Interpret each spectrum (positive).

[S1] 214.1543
strong (>30%): 113.035 [C4H5N2O2+ (loss of C6H15N)] 197.129 [C10H17N2O2+ (loss of NH3)] 214.155 [C10H20N3O2+ (precursor)]
medium (5-30%): 85.041 127.088 [C6H11N2O+ (loss of C4H9NO)] 155.082 [C7H11N2O2+ (loss of C3H9N)] 197.085
weak (<5%): 84.083 131.083 172.115 172.146 172.971
Tentative composition C10H20N3O2+. Confidence 0.74. RT 6 s.

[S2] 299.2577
strong (>30%): 281.250 [C18H33O2+ (loss of H2O)] 299.254
medium (5-30%): 83.086 [C6H11+] 95.086 [C7H11+] 111.117 [C8H15+ (loss of C10H20O3)] 130.942 133.101 [C10H13+ (loss of C8H22O3)] 135.120 186.999 243.058 245.226 [C18H29+ (loss of 3 H2O)] 253.249
weak (<5%): 69.072 97.113
C18H35O3+; most likely C18H34O3 as [M+H]+. No structure assigned. Confidence 0.95. RT 57 s.
Ranked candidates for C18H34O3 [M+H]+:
10-Oxooctadecanoic acid, CCCCCCCCC(=O)CCCCCCCCC(=O)O 0.16
FA 18:1+1O, CCCCCCCCC1OC1CCCCCCCC(=O)O 0.07
9-Oxooctadecanoic acid, CCCCCCCCCC(=O)CCCCCCCC(=O)O 0.04
8-oxo-octadecanoic acid, CCCCCCCCCCC(=O)CCCCCCC(=O)O 0.04
something else 0.69

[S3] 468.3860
strong (>30%): 283.176 [C12H27O7+ (loss of C12H27N)] 468.393 [C24H54NO7+ (precursor)]
medium (5-30%): 89.064 133.088 327.257 327.279 451.362 [C24H51O7+ (loss of NH3)]
weak (<5%): 88.115 285.249
The ion is C24H54NO7+. Confidence 1.00. RT 75 s.

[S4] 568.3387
strong (>30%): 568.339 [C30H51NO7P+ (precursor)]
medium (5-30%): 184.072 [C5H15NO4P+] 481.226 550.331 [C30H49NO6P+ (loss of H2O)]
weak (<5%): 86.100 104.106 125.003 258.113 [C15H16NO3+] 343.193 463.228 471.159 523.241 550.402
[M+H]+ of C30H50NO7P. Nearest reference: LPC 22:6; the fit is partial. Double-bond position and branching are not determined. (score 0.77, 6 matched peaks). RT 79 s.

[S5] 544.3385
strong (>30%): 544.338 [C28H51NO7P+ (precursor)]
medium (5-30%): 184.072 [C5H15NO4P+] 526.333 [C28H49NO6P+ (loss of H2O)]
weak (<5%): 104.109 124.999 [C2H6O4P+] 227.079
C28H51NO7P+; most likely C28H50NO7P as [M+H]+. No structure assigned. Confidence 0.99. RT 81 s.

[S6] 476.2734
strong (>30%): 433.233 [C19H39NaO7P+ (loss of C2H5N)] 476.277 [C21H44NNaO7P+ (precursor)]
medium (5-30%): 313.272 313.290 415.225 [C19H37NaO6P+ (loss of C2H7NO)]
weak (<5%): 120.961 164.009 [C2H8NNaO4P+]
C21H44NO7P, seen as [M+Na]+: LPE 16:0. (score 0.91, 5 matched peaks). RT 95 s.

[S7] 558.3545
strong (>30%): 417.336 [C27H45O3+ (loss of C2H8NO4P)] 558.355 [C29H53NO7P+ (precursor)]
medium (5-30%): 541.356
weak (<5%): 121.096 399.327 410.157
LPE 24:4, C29H52NO7P, [M+H]+; lysophosphatidylethanolamine by its class-specific fragments. RT 145 s.

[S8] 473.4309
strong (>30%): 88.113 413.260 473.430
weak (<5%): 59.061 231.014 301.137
No annotation. RT 200 s.

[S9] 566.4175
strong (>30%): 566.418 [C29H61NO7P+ (precursor)]
medium (5-30%): 184.074 [C5H15NO4P+] 369.349 394.403 [C26H52NO+ (loss of C3H9O6P)] 548.408 [C29H59NO6P+ (loss of H2O)]
weak (<5%): 104.108 [C5H14NO+] 124.999 243.206 245.224 247.240 383.348 489.331 506.304 548.361
Lipid: LPC 21:0 (C29H60NO7P, [M+H]+). Branching and the place of the chain on the backbone are not determined. RT 233 s.

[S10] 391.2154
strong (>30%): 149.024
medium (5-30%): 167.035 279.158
Unassigned. RT 260 s.

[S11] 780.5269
strong (>30%): 520.507 [C34H66NO2+] 682.560 [C40H76NO7+ (loss of H2O4S)] 780.538 [C40H78NO11S+ (precursor)]
medium (5-30%): 207.997 236.238 [C16H30N+] 264.267 [C18H34N+] 502.500 [C34H64NO+] 700.566 700.610
weak (<5%): 184.078 [C9H14NOS+] 520.531 538.508 595.544 639.506
C40H78NO11S+; most likely C40H77NO11S as [M+H]+. No structure assigned. Confidence 0.94. RT 293 s.

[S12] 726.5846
strong (>30%): 262.252 [C18H32N+] 546.519 [C40H66+•] 708.578 [C42H78NO7+ (loss of H2O)] 726.590 [C42H80NO8+ (precursor)]
medium (5-30%): 184.070 336.125 339.298 516.530 528.499 [C32H66NO4+ (loss of C10H14O4)] 543.432 564.517 [C39H66NO+ (loss of C3H14O7)] 564.532 [C36H70NO3+ (loss of C6H10O5)] 597.490 [C39H65O4+ (loss of C3H15NO4)] 708.617
The ion is C42H80NO8+. Confidence 1.00. RT 302 s.

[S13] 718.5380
strong (>30%): 184.074 [C5H15NO4P+] 282.277 575.494 700.530 [C39H75NO7P+ (loss of H2O)]
medium (5-30%): 307.285 313.272 [C19H37O3+] 339.288 [C21H39O3+] 339.304 [C25H39+] 573.461 603.507 603.528 603.560 660.513 701.518 [C39H74O8P+ (loss of NH3)]
phosphatidylcholine; PC 31:1; C39H76NO8P; [M+H]+. Sum composition; the individual chains are not resolved. RT 315 s.

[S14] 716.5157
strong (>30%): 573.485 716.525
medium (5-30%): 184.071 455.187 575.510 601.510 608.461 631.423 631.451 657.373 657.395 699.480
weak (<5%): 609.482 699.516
No annotation. RT 318 s.

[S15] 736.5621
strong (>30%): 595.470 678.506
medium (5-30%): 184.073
Not annotated. RT 323 s.

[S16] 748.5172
strong (>30%): 563.502 [C36H67O4+ (loss of C3H8NO6P)]
medium (5-30%): 184.072
The ion is C39H75NO10P+. Confidence 1.00. RT 323 s.

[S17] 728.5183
strong (>30%): 728.521 [C40H75NO8P+ (precursor)]
medium (5-30%): 184.073 [C5H15NO4P+] 308.296 [C20H38NO+]
weak (<5%): 185.076 339.284 587.523 726.208
Fragments are those of a phosphatidylcholine. Mass fits PC 32:3, C40H74NO8P, as [M+H]+. RT 338 s.

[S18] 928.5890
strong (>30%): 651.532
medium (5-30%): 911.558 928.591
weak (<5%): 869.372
Lipid: PI 40:6 (C49H83O13P, [M+NH4]+). Sum composition; the individual chains are not resolved. RT 342 s.

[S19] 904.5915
strong (>30%): 627.531
medium (5-30%): 341.305 [C21H41O3+] 887.561 [C47H84O13P+ (loss of NH3)] 904.587 [C47H87NO13P+ (precursor)]
phosphatidylinositol; PI 38:4; C47H83O13P; [M+NH4]+. RT 344 s.

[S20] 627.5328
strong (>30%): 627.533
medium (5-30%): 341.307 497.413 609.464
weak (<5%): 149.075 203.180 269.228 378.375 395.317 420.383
Unknown. RT 345 s.

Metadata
Sample: run type: pooled QC
Study: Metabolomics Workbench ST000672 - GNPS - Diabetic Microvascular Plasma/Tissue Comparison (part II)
